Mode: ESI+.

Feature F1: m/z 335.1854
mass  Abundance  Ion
97.029  64  C5H5O2+
107.086  7  C8H11+
121.065  7  C8H9O+
123.080  7  C8H11O+
129.055  13  C6H9O3+
149.060  21  C9H9O2+
205.122  26  C13H17O2+
219.102  19  C13H15O3+
233.117  100  C14H17O3+
257.154  8  C17H21O2+ (C2H6O3 lost)
299.164  7  C19H23O3+ (2 H2O lost)
303.159  22  C18H23O4+ (CH4O lost)
317.175  11  C19H25O4+ (H2O lost)
335.185  72  precursor
Annotation: Composition C19H27O5+; not identified further. tR 7.9 min.

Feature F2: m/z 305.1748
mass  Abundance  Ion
121.065  17  C8H9O+
135.081  19  C9H11O+
151.076  17  C9H11O2+
161.096  19  C11H13O+
163.075  40  C10H11O2+
175.076  18  C11H11O2+
189.091  19  C12H13O2+
205.123  46  C13H17O2+
221.118  20  C13H17O3+ (C5H8O lost)
231.138  21  C15H19O2+ (C3H6O2 lost)
245.154  19  C16H21O2+ (C2H4O2 lost)
247.133  100  C15H19O3+ (C3H6O lost)
287.163  36
305.174  98  precursor
Annotation: Composition C18H25O4+; not identified further. tR 7.9 min.

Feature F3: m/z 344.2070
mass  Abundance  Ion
135.081  33  C9H11O+
165.091  30  C10H13O2+
169.050  43  C8H9O4+
179.107  41  C11H15O2+
207.102  77
225.112  41  C12H17O4+
235.097  32
245.154  56  C16H21O2+ (CH9NO4 lost)
253.108  62
263.164  72  C16H23O3+ (CH7NO3 lost)
277.144  41  C16H21O4+ (CH9NO2 lost)
291.159  75  C17H23O4+ (2 H2O + NH3 lost)
295.154  35  C16H23O5+ (CH7NO lost)
309.171  100  C17H25O5+ (H2O + NH3 lost)
Annotation: C17H30NO6+; most likely C17H26O6 as [M+NH4]+. No structure assigned. tR 7.9 min.

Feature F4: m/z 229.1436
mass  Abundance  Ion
97.065  9  C6H9O+
107.086  11  C8H11+
109.101  15  C8H13+
123.117  18  C9H15+
133.101  30  C10H13+ (C2H8O4 lost)
151.112  36  C10H15O+ (C2H6O3 lost)
155.070  8  C8H11O3+ (C4H10O lost)
157.086  9  C8H13O3+ (C4H8O lost)
161.096  16  C11H13O+ (CH8O3 lost)
169.122  15  C10H17O2+ (C2H4O2 lost)
179.107  10  C11H15O2+ (CH6O2 lost)
193.122  10  C12H17O2+ (2 H2O lost)
211.133  100  C12H19O3+ (H2O lost)
229.144  14  precursor
Annotation: C12H21O4+; most likely C12H20O4 as [M+H]+. No structure assigned. tR 7.9 min.

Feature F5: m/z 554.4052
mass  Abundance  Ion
95.086  7  C7H11+
119.086  4  C9H11+
133.101  4  C10H13+
156.102  12  C8H14NO2+
238.180  8  C14H24NO2+
294.206  5  C17H28NO3+
312.217  12  C17H30NO4+
444.347  6  C28H46NO3+
462.358  7  C28H48NO4+ (C3H8O3 lost)
480.368  6  C28H50NO5+ (C3H6O2 lost)
500.373  5  C31H50NO4+ (3 H2O lost)
518.384  15  C31H52NO5+ (2 H2O lost)
536.395  19  C31H54NO6+ (H2O lost)
554.406  100  precursor
Annotation: C31H56NO7+; most likely C31H55NO7 as [M+H]+. No structure assigned. tR 7.9 min.

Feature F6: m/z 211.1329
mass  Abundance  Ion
81.070  30  C6H9+
93.070  28  C7H9+
95.086  34  C7H11+
97.065  39  C6H9O+
105.070  30  C8H9+
109.101  42  C8H13+
119.086  35  C9H11+ (C3H8O3 lost)
123.117  54  C9H15+ (C3H4O3 lost)
133.101  80  C10H13+ (C2H6O3 lost)
151.112  100  C10H15O+ (C2H4O2 lost)
161.096  32  C11H13O+ (CH6O2 lost)
179.107  53  C11H15O2+ (CH4O lost)
193.159  37
211.133  71  precursor
Annotation: Composition C12H19O3+; not identified further. Co-elutes with F4, which gives this ion as a fragment: possibly formed in the source. tR 7.9 min.

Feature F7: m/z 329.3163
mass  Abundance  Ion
83.061  1  C4H7N2+
128.143  2  C8H18N+
130.159  2  C8H20N+
140.143  15  C9H18N+
158.154  9  C9H20NO+
172.170  16  C10H22NO+
181.170  1
182.154  1
184.170  3  C11H22NO+
201.196  3  C11H25N2O+
213.196  11  C12H25N2O+
311.164  1
311.306  10  C19H39N2O+ (H2O lost)
329.316  100  precursor
Annotation: C19H41N2O2+; most likely C19H40N2O2 as [M+H]+. No structure assigned. tR 7.9 min.
Ranked candidates for C19H40N2O2 [M+H]+: CCCCCCCCNC(=O)CCNCCC(O)CCCCC (in silico): 0.11; not listed: 0.89

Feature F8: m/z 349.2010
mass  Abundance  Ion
95.086  36  C7H11+
107.086  49  C8H11+
109.065  60  C7H9O+
119.086  38  C9H11+
135.081  39  C9H11O+
151.076  75  C9H11O2+
171.117  32  C13H15+
215.107  34  C14H15O2+
243.137  31  C16H19O2+
271.133  32  C17H19O3+ (C3H10O2 lost)
285.185  37  C19H25O2+ (CH2O2 + H2O lost)
313.180  62  C20H25O3+ (2 H2O lost)
331.191  92  C20H27O4+ (H2O lost)
349.201  100  precursor
Annotation: Composition C20H29O5+; not identified further. tR 7.9 min.

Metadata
Source given for the study: Ocean Environmental Samples
Instrument: Q Exactive
Method: Q Exactive
Title: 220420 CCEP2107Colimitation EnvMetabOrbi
Tags: Ocean
